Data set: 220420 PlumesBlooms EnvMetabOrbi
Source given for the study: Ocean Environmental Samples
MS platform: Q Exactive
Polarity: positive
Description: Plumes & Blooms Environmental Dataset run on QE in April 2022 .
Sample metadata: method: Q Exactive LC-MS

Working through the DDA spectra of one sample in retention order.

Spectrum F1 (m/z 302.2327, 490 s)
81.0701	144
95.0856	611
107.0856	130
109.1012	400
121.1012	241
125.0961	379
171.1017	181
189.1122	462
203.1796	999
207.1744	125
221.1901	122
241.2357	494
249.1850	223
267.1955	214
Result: Likely formula C16H28O4 ([M+NH4]+, ion C16H32NO4+).
Annotated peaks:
267.1955 C16H27O3+ (loss of H2O + NH3)
249.1850 C16H25O2+ (loss of 2 H2O + NH3)
221.1901 C15H25O+ (loss of CH7NO3)
207.1744 C14H23O+ (loss of C2H9NO3)
203.1796 C15H23+ (loss of CH9NO4)
189.1122 C9H17O4+ (loss of C7H15N)
171.1017 C9H15O3+ (loss of C7H17NO)
125.0961 C8H13O+ (loss of C8H19NO3)
109.1012 C8H13+ (loss of C8H19NO4)
107.0856 C8H11+ (loss of C8H21NO4)
95.0856 C7H11+
81.0701 C6H9+

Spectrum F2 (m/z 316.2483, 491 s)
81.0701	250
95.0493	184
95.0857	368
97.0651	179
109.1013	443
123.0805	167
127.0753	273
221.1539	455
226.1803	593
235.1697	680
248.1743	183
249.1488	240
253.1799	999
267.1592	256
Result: Composition C17H34NO4+; not identified further.
Annotated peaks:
253.1799 C15H25O3+ (loss of C2H9NO)
235.1697 C15H23O2+ (loss of C2H11NO2)
226.1803 C13H24NO2+ (loss of C4H10O2)
221.1539 C14H21O2+ (loss of C3H13NO2)
127.0753 C7H11O2+ (loss of C10H23NO2)
123.0805 C8H11O+ (loss of C9H23NO3)
109.1013 C8H13+
97.0651 C6H9O+
95.0857 C7H11+
95.0493 C6H7O+
81.0701 C6H9+

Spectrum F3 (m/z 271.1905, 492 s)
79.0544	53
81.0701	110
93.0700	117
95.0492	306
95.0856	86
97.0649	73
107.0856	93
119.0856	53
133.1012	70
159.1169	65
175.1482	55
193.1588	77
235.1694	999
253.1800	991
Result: Composition C15H27O4+; not identified further.
Annotated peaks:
253.1800 C15H25O3+ (loss of H2O)
235.1694 C15H23O2+ (loss of 2 H2O)
193.1588 C13H21O+ (loss of C2H6O3)
175.1482 C13H19+ (loss of C2H8O4)
159.1169 C12H15+ (loss of C3H12O4)
119.0856 C9H11+ (loss of C6H16O4)
107.0856 C8H11+ (loss of C7H16O4)
97.0649 C6H9O+ (loss of C9H18O3)
95.0856 C7H11+ (loss of C8H16O4)
95.0492 C6H7O+ (loss of C9H20O3)
93.0700 C7H9+ (loss of C8H18O4)
81.0701 C6H9+ (loss of C9H18O4)
79.0544 C6H7+ (loss of C9H20O4)

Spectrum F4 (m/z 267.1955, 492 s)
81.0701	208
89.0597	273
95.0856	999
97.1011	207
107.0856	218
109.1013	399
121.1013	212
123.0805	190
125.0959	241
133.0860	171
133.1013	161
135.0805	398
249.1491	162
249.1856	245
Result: Composition C16H27O3+; not identified further.
Annotated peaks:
249.1856 C16H25O2+ (loss of H2O)
135.0805 C9H11O+ (loss of C7H16O2)
125.0959 C8H13O+ (loss of C8H14O2)
123.0805 C8H11O+ (loss of C8H16O2)
109.1013 C8H13+ (loss of C8H14O3)
107.0856 C8H11+ (loss of C8H16O3)
97.1011 C7H13+ (loss of C9H14O3)
95.0856 C7H11+ (loss of C9H16O3)
81.0701 C6H9+ (loss of C10H18O3)

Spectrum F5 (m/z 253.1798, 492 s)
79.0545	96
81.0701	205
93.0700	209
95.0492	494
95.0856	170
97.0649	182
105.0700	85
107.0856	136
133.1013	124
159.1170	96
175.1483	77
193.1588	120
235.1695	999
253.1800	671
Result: Composition C15H25O3+; not identified further.
Annotated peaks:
253.1800 C15H25O3+ (precursor)
235.1695 C15H23O2+ (loss of H2O)
193.1588 C13H21O+ (loss of C2H4O2)
175.1483 C13H19+ (loss of C2H6O3)
159.1170 C12H15+ (loss of C3H10O3)
107.0856 C8H11+ (loss of C7H14O3)
105.0700 C8H9+ (loss of C7H16O3)
97.0649 C6H9O+ (loss of C9H16O2)
95.0856 C7H11+ (loss of C8H14O3)
95.0492 C6H7O+ (loss of C9H18O2)
93.0700 C7H9+ (loss of C8H16O3)
81.0701 C6H9+ (loss of C9H16O3)
79.0545 C6H7+ (loss of C9H18O3)

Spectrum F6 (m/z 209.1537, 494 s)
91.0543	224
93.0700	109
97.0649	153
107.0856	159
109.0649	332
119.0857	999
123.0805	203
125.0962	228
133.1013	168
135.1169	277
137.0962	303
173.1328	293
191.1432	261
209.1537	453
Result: Composition C13H21O2+; not identified further.
Annotated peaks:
209.1537 C13H21O2+ (precursor)
191.1432 C13H19O+ (loss of H2O)
173.1328 C13H17+ (loss of 2 H2O)
137.0962 C9H13O+ (loss of C4H8O)
135.1169 C10H15+ (loss of C3H6O2)
125.0962 C8H13O+ (loss of C5H8O)
123.0805 C8H11O+ (loss of C5H10O)
119.0857 C9H11+ (loss of C4H10O2)
109.0649 C7H9O+ (loss of C6H12O)
107.0856 C8H11+ (loss of C5H10O2)
97.0649 C6H9O+ (loss of C7H12O)
93.0700 C7H9+ (loss of C6H12O2)
91.0543 C7H7+ (loss of C6H14O2)

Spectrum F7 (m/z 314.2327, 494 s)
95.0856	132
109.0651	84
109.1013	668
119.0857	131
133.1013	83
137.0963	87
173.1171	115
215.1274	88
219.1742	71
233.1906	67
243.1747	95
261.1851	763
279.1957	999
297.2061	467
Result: Level 3: related to the [M+NH4]+ ion of Isolactarorufin, CC1(C)CC2C(C1)C(C)(O)C13CC1(COC3=O)C2O, with +C2H6 (+30.0470 Da). Likely C17H28O4, observed as [M+NH4]+. The formula is firmer than the structure.
Annotated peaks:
297.2061 C17H29O4+ (loss of NH3)
279.1957 C17H27O3+ (loss of H2O + NH3)
261.1851 C17H25O2+ (loss of 2 H2O + NH3)
243.1747 C17H23O+ (loss of H9NO3)
233.1906 C16H25O+ (loss of CH7NO3)
219.1742 C15H23O+ (loss of C2H9NO3)
119.0857 C9H11+ (loss of C8H21NO4)
109.1013 C8H13+
109.0651 C7H9O+
95.0856 C7H11+

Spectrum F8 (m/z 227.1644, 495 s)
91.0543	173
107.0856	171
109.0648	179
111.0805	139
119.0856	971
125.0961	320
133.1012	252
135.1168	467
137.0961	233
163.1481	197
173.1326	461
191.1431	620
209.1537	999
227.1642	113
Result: Composition C13H23O3+; not identified further.
Annotated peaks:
227.1642 C13H23O3+ (precursor)
209.1537 C13H21O2+ (loss of H2O)
191.1431 C13H19O+ (loss of 2 H2O)
173.1326 C13H17+ (loss of 3 H2O)
163.1481 C12H19+ (loss of CH2O2 + H2O)
137.0961 C9H13O+ (loss of C4H10O2)
135.1168 C10H15+ (loss of C3H8O3)
125.0961 C8H13O+ (loss of C5H10O2)
119.0856 C9H11+ (loss of C4H12O3)
111.0805 C7H11O+ (loss of C6H12O2)
109.0648 C7H9O+ (loss of C6H14O2)
107.0856 C8H11+ (loss of C5H12O3)
91.0543 C7H7+ (loss of C6H16O3)

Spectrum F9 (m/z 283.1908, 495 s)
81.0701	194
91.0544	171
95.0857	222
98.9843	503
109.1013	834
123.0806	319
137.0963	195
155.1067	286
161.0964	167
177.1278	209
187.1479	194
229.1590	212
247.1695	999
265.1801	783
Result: Composition C16H27O4+; not identified further.
Annotated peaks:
265.1801 C16H25O3+ (loss of H2O)
247.1695 C16H23O2+ (loss of 2 H2O)
229.1590 C16H21O+ (loss of 3 H2O)
187.1479 C14H19+ (loss of C2H8O4)
177.1278 C12H17O+ (loss of C4H10O3)
155.1067 C9H15O2+ (loss of C7H12O2)
137.0963 C9H13O+ (loss of C7H14O3)
123.0806 C8H11O+ (loss of C8H16O3)
109.1013 C8H13+ (loss of C8H14O4)
95.0857 C7H11+ (loss of C9H16O4)
91.0544 C7H7+ (loss of C9H20O4)
81.0701 C6H9+

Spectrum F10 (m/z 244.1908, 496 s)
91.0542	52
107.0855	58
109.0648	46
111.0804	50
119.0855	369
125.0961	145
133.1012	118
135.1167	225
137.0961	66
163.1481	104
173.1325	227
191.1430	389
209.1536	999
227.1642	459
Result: Composition C13H26NO3+; not identified further.
Annotated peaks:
227.1642 C13H23O3+ (loss of NH3)
209.1536 C13H21O2+ (loss of H2O + NH3)
191.1430 C13H19O+ (loss of 2 H2O + NH3)
173.1325 C13H17+ (loss of H9NO3)
163.1481 C12H19+ (loss of CH7NO3)
135.1167 C10H15+ (loss of C3H11NO3)
125.0961 C8H13O+ (loss of C5H13NO2)
119.0855 C9H11+ (loss of C4H15NO3)
111.0804 C7H11O+ (loss of C6H15NO2)
109.0648 C7H9O+ (loss of C6H17NO2)
107.0855 C8H11+ (loss of C5H15NO3)
91.0542 C7H7+ (loss of C6H19NO3)

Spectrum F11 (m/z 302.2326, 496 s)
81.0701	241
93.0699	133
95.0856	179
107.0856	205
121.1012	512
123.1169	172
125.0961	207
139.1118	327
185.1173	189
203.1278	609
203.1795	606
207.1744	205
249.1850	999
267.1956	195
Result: Likely formula C16H28O4 ([M+NH4]+, ion C16H32NO4+).
Annotated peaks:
267.1956 C16H27O3+ (loss of H2O + NH3)
249.1850 C16H25O2+ (loss of 2 H2O + NH3)
207.1744 C14H23O+ (loss of C2H9NO3)
203.1795 C15H23+ (loss of CH9NO4)
203.1278 C10H19O4+ (loss of C6H13N)
185.1173 C10H17O3+ (loss of C6H15NO)
139.1118 C9H15O+ (loss of C7H17NO3)
125.0961 C8H13O+ (loss of C8H19NO3)
123.1169 C9H15+ (loss of C7H17NO4)
107.0856 C8H11+ (loss of C8H21NO4)
95.0856 C7H11+
93.0699 C7H9+
81.0701 C6H9+

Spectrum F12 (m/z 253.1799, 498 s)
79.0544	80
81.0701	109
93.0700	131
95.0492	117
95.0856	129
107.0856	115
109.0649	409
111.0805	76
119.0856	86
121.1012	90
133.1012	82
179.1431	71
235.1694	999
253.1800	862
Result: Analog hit: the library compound | CC1=C(CCC(C)CC(=O)O)C2(C)CCCC(C)(C)C2C(=O)C1 | [M+H]+ | delta -68.0626 | -C5H8. That gives C15H24O3 ([M+H]+). The scaffold is a hypothesis.
Annotated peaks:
253.1800 C15H25O3+ (precursor)
235.1694 C15H23O2+ (loss of H2O)
179.1431 C12H19O+ (loss of C3H6O2)
119.0856 C9H11+ (loss of C6H14O3)
111.0805 C7H11O+ (loss of C8H14O2)
109.0649 C7H9O+ (loss of C8H16O2)
107.0856 C8H11+ (loss of C7H14O3)
95.0856 C7H11+ (loss of C8H14O3)
95.0492 C6H7O+ (loss of C9H18O2)
93.0700 C7H9+ (loss of C8H16O3)
81.0701 C6H9+ (loss of C9H16O3)
79.0544 C6H7+ (loss of C9H18O3)

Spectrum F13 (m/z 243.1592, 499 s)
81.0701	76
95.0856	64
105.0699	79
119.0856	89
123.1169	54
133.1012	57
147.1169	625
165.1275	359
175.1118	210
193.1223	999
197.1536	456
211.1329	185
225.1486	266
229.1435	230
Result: Likely formula C13H22O4 ([M+H]+, ion C13H23O4+).
Annotated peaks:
229.1435 C12H21O4+ (loss of CH2)
225.1486 C13H21O3+ (loss of H2O)
211.1329 C12H19O3+ (loss of CH4O)
197.1536 C12H21O2+ (loss of CH2O2)
193.1223 C12H17O2+ (loss of CH6O2)
175.1118 C12H15O+ (loss of CH8O3)
165.1275 C11H17O+ (loss of C2H6O3)
147.1169 C11H15+ (loss of C2H8O4)
123.1169 C9H15+ (loss of C4H8O4)
119.0856 C9H11+ (loss of C4H12O4)
105.0699 C8H9+ (loss of C5H14O4)
95.0856 C7H11+ (loss of C6H12O4)
81.0701 C6H9+ (loss of C7H14O4)

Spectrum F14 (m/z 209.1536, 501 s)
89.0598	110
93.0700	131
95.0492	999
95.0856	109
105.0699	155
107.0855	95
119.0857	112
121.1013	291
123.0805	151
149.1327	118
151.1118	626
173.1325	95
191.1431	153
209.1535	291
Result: Composition C13H21O2+; not identified further.
Annotated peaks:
209.1535 C13H21O2+ (precursor)
191.1431 C13H19O+ (loss of H2O)
173.1325 C13H17+ (loss of 2 H2O)
151.1118 C10H15O+ (loss of C3H6O)
149.1327 C11H17+ (loss of C2H4O2)
123.0805 C8H11O+ (loss of C5H10O)
119.0857 C9H11+ (loss of C4H10O2)
107.0855 C8H11+ (loss of C5H10O2)
105.0699 C8H9+ (loss of C5H12O2)
95.0856 C7H11+ (loss of C6H10O2)
95.0492 C6H7O+ (loss of C7H14O)
93.0700 C7H9+ (loss of C6H12O2)

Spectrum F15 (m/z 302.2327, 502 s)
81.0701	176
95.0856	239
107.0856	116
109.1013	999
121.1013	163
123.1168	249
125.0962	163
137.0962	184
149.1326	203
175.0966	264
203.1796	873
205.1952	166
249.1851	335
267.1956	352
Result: Likely formula C16H28O4 ([M+NH4]+, ion C16H32NO4+).
Annotated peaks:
267.1956 C16H27O3+ (loss of H2O + NH3)
249.1851 C16H25O2+ (loss of 2 H2O + NH3)
205.1952 C15H25+ (loss of CH7NO4)
203.1796 C15H23+ (loss of CH9NO4)
175.0966 C8H15O4+ (loss of C8H17N)
149.1326 C11H17+ (loss of C5H15NO4)
137.0962 C9H13O+ (loss of C7H19NO3)
125.0962 C8H13O+ (loss of C8H19NO3)
123.1168 C9H15+ (loss of C7H17NO4)
109.1013 C8H13+ (loss of C8H19NO4)
107.0856 C8H11+ (loss of C8H21NO4)
95.0856 C7H11+
81.0701 C6H9+

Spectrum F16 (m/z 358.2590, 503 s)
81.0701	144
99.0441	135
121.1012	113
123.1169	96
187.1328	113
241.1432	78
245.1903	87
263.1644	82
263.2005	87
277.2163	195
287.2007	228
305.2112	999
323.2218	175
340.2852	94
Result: Likely formula C19H32O5 ([M+NH4]+, ion C19H36NO5+).
Annotated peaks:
323.2218 C19H31O4+ (loss of H2O + NH3)
305.2112 C19H29O3+ (loss of 2 H2O + NH3)
287.2007 C19H27O2+ (loss of H9NO3)
277.2163 C18H29O2+ (loss of CH7NO3)
263.2005 C17H27O2+ (loss of C2H9NO3)
263.1644 C16H23O3+ (loss of C3H13NO2)
245.1903 C17H25O+ (loss of C2H11NO4)
241.1432 C13H21O4+ (loss of C6H15NO)
187.1328 C10H19O3+ (loss of C9H17NO2)
123.1169 C9H15+
99.0441 C5H7O2+
81.0701 C6H9+

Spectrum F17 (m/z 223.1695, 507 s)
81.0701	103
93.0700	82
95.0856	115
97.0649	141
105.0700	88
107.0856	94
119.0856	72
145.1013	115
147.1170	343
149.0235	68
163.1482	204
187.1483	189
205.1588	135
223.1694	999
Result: Level 3: related to the [M+H-H2O]+ ion of 5-hydroxyculmorin, CC1(C)C(O)CCC2(C)C3C(O)CC2(C)C(O)C31, with -CH2 (-14.0157 Da). That gives C14H23O2+. The formula is firmer than the structure.
Annotated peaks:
223.1694 C14H23O2+ (precursor)
205.1588 C14H21O+ (loss of H2O)
187.1483 C14H19+ (loss of 2 H2O)
163.1482 C12H19+ (loss of C2H4O2)
147.1170 C11H15+ (loss of C3H8O2)
145.1013 C11H13+ (loss of C3H10O2)
119.0856 C9H11+ (loss of C5H12O2)
107.0856 C8H11+ (loss of C6H12O2)
105.0700 C8H9+ (loss of C6H14O2)
97.0649 C6H9O+ (loss of C8H14O)
95.0856 C7H11+ (loss of C7H12O2)
93.0700 C7H9+ (loss of C7H14O2)
81.0701 C6H9+ (loss of C8H14O2)

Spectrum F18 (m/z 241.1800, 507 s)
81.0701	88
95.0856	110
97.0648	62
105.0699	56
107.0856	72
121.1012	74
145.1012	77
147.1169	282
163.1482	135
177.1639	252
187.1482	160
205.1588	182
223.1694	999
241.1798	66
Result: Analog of FA 18:2;O; mass difference -56.0626, -C4H8. Ion C14H25O3+, neutral C14H24O3. Reads as C4H8 fewer (shorter chain). The formula is firmer than the structure.
Annotated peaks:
241.1798 C14H25O3+ (precursor)
223.1694 C14H23O2+ (loss of H2O)
205.1588 C14H21O+ (loss of 2 H2O)
187.1482 C14H19+ (loss of 3 H2O)
177.1639 C13H21+ (loss of CH2O2 + H2O)
163.1482 C12H19+ (loss of C2H6O3)
147.1169 C11H15+ (loss of C3H10O3)
145.1012 C11H13+ (loss of C3H12O3)
107.0856 C8H11+ (loss of C6H14O3)
105.0699 C8H9+ (loss of C6H16O3)
97.0648 C6H9O+ (loss of C8H16O2)
95.0856 C7H11+ (loss of C7H14O3)
81.0701 C6H9+ (loss of C8H16O3)

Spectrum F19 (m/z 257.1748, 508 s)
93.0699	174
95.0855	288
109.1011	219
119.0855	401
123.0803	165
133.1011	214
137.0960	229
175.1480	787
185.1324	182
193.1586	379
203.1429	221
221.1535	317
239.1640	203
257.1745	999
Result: Composition C14H25O4+; not identified further.
Annotated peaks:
257.1745 C14H25O4+ (precursor)
239.1640 C14H23O3+ (loss of H2O)
221.1535 C14H21O2+ (loss of 2 H2O)
203.1429 C14H19O+ (loss of 3 H2O)
193.1586 C13H21O+ (loss of CH2O2 + H2O)
185.1324 C14H17+ (loss of H8O4)
175.1480 C13H19+ (loss of CH6O4)
137.0960 C9H13O+ (loss of C5H12O3)
123.0803 C8H11O+ (loss of C6H14O3)
119.0855 C9H11+ (loss of C5H14O4)
109.1011 C8H13+ (loss of C6H12O4)
95.0855 C7H11+ (loss of C7H14O4)
93.0699 C7H9+ (loss of C7H16O4)

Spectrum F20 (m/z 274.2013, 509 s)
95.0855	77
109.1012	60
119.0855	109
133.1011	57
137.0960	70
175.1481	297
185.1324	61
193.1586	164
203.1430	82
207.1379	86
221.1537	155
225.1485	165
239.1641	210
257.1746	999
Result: Likely formula C14H24O4 ([M+NH4]+, ion C14H28NO4+).
Annotated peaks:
257.1746 C14H25O4+ (loss of NH3)
239.1641 C14H23O3+ (loss of H2O + NH3)
225.1485 C13H21O3+ (loss of CH7NO)
221.1537 C14H21O2+ (loss of 2 H2O + NH3)
207.1379 C13H19O2+ (loss of CH9NO2)
203.1430 C14H19O+ (loss of H9NO3)
193.1586 C13H21O+ (loss of CH7NO3)
185.1324 C14H17+ (loss of H11NO4)
175.1481 C13H19+ (loss of CH9NO4)
137.0960 C9H13O+ (loss of C5H15NO3)
119.0855 C9H11+ (loss of C5H17NO4)
109.1012 C8H13+ (loss of C6H15NO4)
95.0855 C7H11+ (loss of C7H17NO4)

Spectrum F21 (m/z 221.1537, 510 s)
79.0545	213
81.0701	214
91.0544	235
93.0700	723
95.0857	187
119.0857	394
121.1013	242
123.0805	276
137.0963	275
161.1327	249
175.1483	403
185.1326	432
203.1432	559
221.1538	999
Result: Composition C14H21O2+; not identified further. Co-elutes with F19, which gives this ion as a fragment: possibly formed in the source.
Annotated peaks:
221.1538 C14H21O2+ (precursor)
203.1432 C14H19O+ (loss of H2O)
185.1326 C14H17+ (loss of 2 H2O)
175.1483 C13H19+ (loss of CH2O2)
161.1327 C12H17+ (loss of C2H4O2)
137.0963 C9H13O+ (loss of C5H8O)
123.0805 C8H11O+ (loss of C6H10O)
119.0857 C9H11+ (loss of C5H10O2)
95.0857 C7H11+ (loss of C7H10O2)
93.0700 C7H9+ (loss of C7H12O2)
91.0544 C7H7+ (loss of C7H14O2)
81.0701 C6H9+ (loss of C8H12O2)
79.0545 C6H7+ (loss of C8H14O2)

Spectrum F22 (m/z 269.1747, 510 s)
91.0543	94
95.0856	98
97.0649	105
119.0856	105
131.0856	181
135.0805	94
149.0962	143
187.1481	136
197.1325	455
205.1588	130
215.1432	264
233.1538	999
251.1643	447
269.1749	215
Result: Composition C15H25O4+; not identified further.
Annotated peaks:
269.1749 C15H25O4+ (precursor)
251.1643 C15H23O3+ (loss of H2O)
233.1538 C15H21O2+ (loss of 2 H2O)
215.1432 C15H19O+ (loss of 3 H2O)
205.1588 C14H21O+ (loss of CH2O2 + H2O)
197.1325 C15H17+ (loss of H8O4)
187.1481 C14H19+ (loss of CH6O4)
149.0962 C10H13O+ (loss of C5H12O3)
135.0805 C9H11O+ (loss of C6H14O3)
131.0856 C10H11+ (loss of C5H14O4)
119.0856 C9H11+ (loss of C6H14O4)
97.0649 C6H9O+ (loss of C9H16O3)
95.0856 C7H11+ (loss of C8H14O4)
91.0543 C7H7+ (loss of C8H18O4)

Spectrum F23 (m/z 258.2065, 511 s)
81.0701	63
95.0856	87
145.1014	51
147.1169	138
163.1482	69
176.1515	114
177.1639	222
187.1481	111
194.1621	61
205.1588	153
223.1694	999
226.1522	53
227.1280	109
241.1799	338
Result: Likely formula C14H24O3 ([M+NH4]+, ion C14H28NO3+).
Annotated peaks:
241.1799 C14H25O3+ (loss of NH3)
223.1694 C14H23O2+ (loss of H2O + NH3)
205.1588 C14H21O+ (loss of 2 H2O + NH3)
187.1481 C14H19+ (loss of H9NO3)
177.1639 C13H21+ (loss of CH7NO3)
163.1482 C12H19+ (loss of C2H9NO3)
147.1169 C11H15+ (loss of C3H13NO3)
145.1014 C11H13+ (loss of C3H15NO3)
95.0856 C7H11+ (loss of C7H17NO3)
81.0701 C6H9+ (loss of C8H19NO3)

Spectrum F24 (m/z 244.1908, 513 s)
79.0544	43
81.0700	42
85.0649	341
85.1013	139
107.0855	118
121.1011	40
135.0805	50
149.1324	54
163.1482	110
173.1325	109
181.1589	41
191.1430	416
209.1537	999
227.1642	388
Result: Composition C13H26NO3+; not identified further.
Annotated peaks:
227.1642 C13H23O3+ (loss of NH3)
209.1537 C13H21O2+ (loss of H2O + NH3)
191.1430 C13H19O+ (loss of 2 H2O + NH3)
181.1589 C12H21O+ (loss of CH5NO2)
173.1325 C13H17+ (loss of H9NO3)
163.1482 C12H19+ (loss of CH7NO3)
149.1324 C11H17+ (loss of C2H9NO3)
107.0855 C8H11+ (loss of C5H15NO3)
85.1013 C6H13+ (loss of C7H13NO3)
85.0649 C5H9O+ (loss of C8H17NO2)
81.0700 C6H9+ (loss of C7H17NO3)
79.0544 C6H7+ (loss of C7H19NO3)

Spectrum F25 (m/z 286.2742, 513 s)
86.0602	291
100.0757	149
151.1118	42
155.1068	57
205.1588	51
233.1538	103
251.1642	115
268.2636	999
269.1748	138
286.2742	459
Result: Likely formula C17H35NO2 ([M+H]+, ion C17H36NO2+).
Annotated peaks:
286.2742 C17H36NO2+ (precursor)
268.2636 C17H34NO+ (loss of H2O)
155.1068 C9H15O2+ (loss of C8H21N)
151.1118 C10H15O+ (loss of C7H21NO)
100.0757 C5H10NO+ (loss of C12H26O)
86.0602 C4H8NO+

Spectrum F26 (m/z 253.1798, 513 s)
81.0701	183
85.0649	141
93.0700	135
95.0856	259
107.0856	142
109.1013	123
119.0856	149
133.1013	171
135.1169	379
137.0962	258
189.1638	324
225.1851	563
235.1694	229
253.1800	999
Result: Composition C15H25O3+; not identified further.
Annotated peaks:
253.1800 C15H25O3+ (precursor)
235.1694 C15H23O2+ (loss of H2O)
225.1851 C14H25O2+ (loss of CO)
189.1638 C14H21+ (loss of CH2O2 + H2O)
137.0962 C9H13O+ (loss of C6H12O2)
135.1169 C10H15+ (loss of C5H10O3)
119.0856 C9H11+ (loss of C6H14O3)
109.1013 C8H13+ (loss of C7H12O3)
107.0856 C8H11+ (loss of C7H14O3)
95.0856 C7H11+ (loss of C8H14O3)
93.0700 C7H9+ (loss of C8H16O3)
85.0649 C5H9O+ (loss of C10H16O2)
81.0701 C6H9+ (loss of C9H16O3)

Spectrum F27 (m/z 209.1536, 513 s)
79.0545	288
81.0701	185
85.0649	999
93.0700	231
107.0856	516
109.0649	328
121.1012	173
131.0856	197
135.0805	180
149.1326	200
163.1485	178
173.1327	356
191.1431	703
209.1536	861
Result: Composition C13H21O2+; not identified further.
Annotated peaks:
209.1536 C13H21O2+ (precursor)
191.1431 C13H19O+ (loss of H2O)
173.1327 C13H17+ (loss of 2 H2O)
163.1485 C12H19+ (loss of CH2O2)
149.1326 C11H17+ (loss of C2H4O2)
135.0805 C9H11O+ (loss of C4H10O)
131.0856 C10H11+ (loss of C3H10O2)
109.0649 C7H9O+ (loss of C6H12O)
107.0856 C8H11+ (loss of C5H10O2)
93.0700 C7H9+ (loss of C6H12O2)
85.0649 C5H9O+ (loss of C8H12O)
81.0701 C6H9+ (loss of C7H12O2)
79.0545 C6H7+ (loss of C7H14O2)

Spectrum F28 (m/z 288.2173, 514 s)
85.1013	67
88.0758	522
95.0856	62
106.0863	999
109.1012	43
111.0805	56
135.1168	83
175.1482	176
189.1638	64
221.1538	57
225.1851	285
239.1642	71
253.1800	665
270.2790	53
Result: Composition C15H30NO4+; not identified further.
Annotated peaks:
253.1800 C15H25O3+ (loss of H2O + NH3)
239.1642 C14H23O3+ (loss of CH7NO)
225.1851 C14H25O2+ (loss of CH5NO2)
221.1538 C14H21O2+ (loss of CH9NO2)
189.1638 C14H21+ (loss of CH9NO4)
175.1482 C13H19+ (loss of C2H11NO4)
135.1168 C10H15+ (loss of C5H15NO4)
111.0805 C7H11O+ (loss of C8H19NO3)
109.1012 C8H13+ (loss of C7H17NO4)
95.0856 C7H11+ (loss of C8H19NO4)
85.1013 C6H13+

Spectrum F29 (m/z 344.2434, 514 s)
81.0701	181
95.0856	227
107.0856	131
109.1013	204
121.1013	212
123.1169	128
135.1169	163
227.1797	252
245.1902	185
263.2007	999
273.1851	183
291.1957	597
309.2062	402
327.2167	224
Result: Likely formula C18H30O5 ([M+NH4]+, ion C18H34NO5+).
Annotated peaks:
327.2167 C18H31O5+ (loss of NH3)
309.2062 C18H29O4+ (loss of H2O + NH3)
291.1957 C18H27O3+ (loss of 2 H2O + NH3)
273.1851 C18H25O2+ (loss of H9NO3)
263.2007 C17H27O2+ (loss of CH7NO3)
245.1902 C17H25O+ (loss of CH9NO4)
227.1797 C17H23+ (loss of CH11NO5)
135.1169 C10H15+
123.1169 C9H15+
109.1013 C8H13+
107.0856 C8H11+
95.0856 C7H11+
81.0701 C6H9+

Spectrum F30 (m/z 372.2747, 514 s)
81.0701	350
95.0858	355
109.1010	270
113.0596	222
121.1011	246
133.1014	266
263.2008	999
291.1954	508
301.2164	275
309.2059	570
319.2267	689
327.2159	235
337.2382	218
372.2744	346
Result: Likely formula C20H34O5 ([M+NH4]+, ion C20H38NO5+).
Annotated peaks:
372.2744 C20H38NO5+ (precursor)
337.2382 C20H33O4+ (loss of H2O + NH3)
319.2267 C20H31O3+ (loss of 2 H2O + NH3)
309.2059 C18H29O4+ (loss of C2H9NO)
301.2164 C20H29O2+ (loss of H9NO3)
291.1954 C18H27O3+ (loss of C2H11NO2)
263.2008 C17H27O2+ (loss of C3H11NO3)
113.0596 C6H9O2+
109.1010 C8H13+
95.0858 C7H11+
81.0701 C6H9+

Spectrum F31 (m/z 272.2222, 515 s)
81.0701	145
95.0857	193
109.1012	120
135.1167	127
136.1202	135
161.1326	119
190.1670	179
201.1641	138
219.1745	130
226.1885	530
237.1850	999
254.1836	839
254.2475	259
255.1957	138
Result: Composition C15H30NO3+; not identified further.
Annotated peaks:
255.1957 C15H27O3+ (loss of NH3)
237.1850 C15H25O2+ (loss of H2O + NH3)
219.1745 C15H23O+ (loss of 2 H2O + NH3)
201.1641 C15H21+ (loss of H9NO3)
161.1326 C12H17+ (loss of C3H13NO3)
135.1167 C10H15+ (loss of C5H15NO3)
109.1012 C8H13+ (loss of C7H17NO3)
95.0857 C7H11+ (loss of C8H19NO3)
81.0701 C6H9+ (loss of C9H21NO3)

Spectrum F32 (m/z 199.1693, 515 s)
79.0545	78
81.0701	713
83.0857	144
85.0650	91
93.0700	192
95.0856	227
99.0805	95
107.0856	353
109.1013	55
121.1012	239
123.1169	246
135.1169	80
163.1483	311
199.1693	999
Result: Composition C12H23O2+; not identified further.
Annotated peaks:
199.1693 C12H23O2+ (precursor)
163.1483 C12H19+ (loss of 2 H2O)
135.1169 C10H15+ (loss of C2H8O2)
123.1169 C9H15+ (loss of C3H8O2)
109.1013 C8H13+ (loss of C4H10O2)
107.0856 C8H11+ (loss of C4H12O2)
99.0805 C6H11O+ (loss of C6H12O)
95.0856 C7H11+ (loss of C5H12O2)
93.0700 C7H9+ (loss of C5H14O2)
85.0650 C5H9O+ (loss of C7H14O)
83.0857 C6H11+ (loss of C6H12O2)
81.0701 C6H9+ (loss of C6H14O2)
79.0545 C6H7+ (loss of C6H16O2)

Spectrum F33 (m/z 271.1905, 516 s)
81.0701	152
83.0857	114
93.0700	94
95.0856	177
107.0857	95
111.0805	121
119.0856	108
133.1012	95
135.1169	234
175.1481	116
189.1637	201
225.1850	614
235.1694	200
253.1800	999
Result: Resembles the [M+H]+ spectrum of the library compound (CC(C(=O)O)=C1CCC2(C)CCC(O)C(C)C2C1=O, m/z 267.1591); the precursor differs by +H4. So [M+H]+ of C15H26O4. Treat the relationship as a lead only.
Annotated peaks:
253.1800 C15H25O3+ (loss of H2O)
235.1694 C15H23O2+ (loss of 2 H2O)
225.1850 C14H25O2+ (loss of CH2O2)
189.1637 C14H21+ (loss of CH6O4)
175.1481 C13H19+ (loss of C2H8O4)
135.1169 C10H15+ (loss of C5H12O4)
119.0856 C9H11+ (loss of C6H16O4)
111.0805 C7H11O+ (loss of C8H16O3)
107.0857 C8H11+ (loss of C7H16O4)
95.0856 C7H11+ (loss of C8H16O4)
93.0700 C7H9+ (loss of C8H18O4)
83.0857 C6H11+ (loss of C9H16O4)
81.0701 C6H9+ (loss of C9H18O4)
